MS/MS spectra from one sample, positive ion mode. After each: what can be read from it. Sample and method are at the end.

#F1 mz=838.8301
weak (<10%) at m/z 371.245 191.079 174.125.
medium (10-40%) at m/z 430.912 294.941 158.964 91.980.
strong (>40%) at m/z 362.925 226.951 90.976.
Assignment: Unassigned. Observed at 26.1 min.

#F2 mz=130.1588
medium (10-40%) at m/z 89.114 83.060 72.079 70.071 60.045 59.061 57.070 [C4H9+ loss of C4H11N] 46.065 [C2H8N+ loss of C6H12].
strong (>40%) at m/z 130.159 [precursor] 88.112 [C5H14N+ loss of C3H6].
Assignment: Ion formula C8H20N+; adduct and structure open. Estimated probability 0.99. Observed at 26.1 min.

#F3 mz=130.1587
weak (<10%) at m/z 90.009 83.063 77.039.
medium (10-40%) at m/z 89.115 86.096 [C5H12N+ loss of C3H8] 59.061 57.070 [C4H9+ loss of C4H11N] 46.064.
strong (>40%) at m/z 130.160 [precursor] 88.112 [C5H14N+ loss of C3H6].
Assignment: Ion formula C8H20N+; adduct and structure open. Likely class: Organonitrogen compounds. Estimated probability 1.00. Observed at 25.9 min.

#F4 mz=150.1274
weak (<10%) at m/z 134.096 [C9H12N+ loss of CH4].
medium (10-40%) at m/z 136.107 135.104 [C9H13N+•] 122.100 120.081 [C8H10N+ loss of C2H6] 108.901 107.071 79.055 [C6H7+ loss of C4H9N] 77.038 [C6H5+ loss of C4H11N].
strong (>40%) at m/z 150.128 [precursor].
Assignment: Ion formula C10H16N+; adduct and structure open. Estimated probability 1.00. Observed at 26.0 min.

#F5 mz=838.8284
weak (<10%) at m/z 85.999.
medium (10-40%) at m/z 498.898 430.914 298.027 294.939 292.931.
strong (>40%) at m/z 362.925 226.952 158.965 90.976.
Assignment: No annotation. Observed at 25.9 min.

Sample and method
Sample origin: Pseudomonas aeruginosa
Instrument: timsTOF Pro
Material: bacterial cell pellet
Extract: methanol
Medium: LB medium
Method: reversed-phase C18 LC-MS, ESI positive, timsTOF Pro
Time: grown to OD600 about 2
Strain: isolate CH4681
Dataset: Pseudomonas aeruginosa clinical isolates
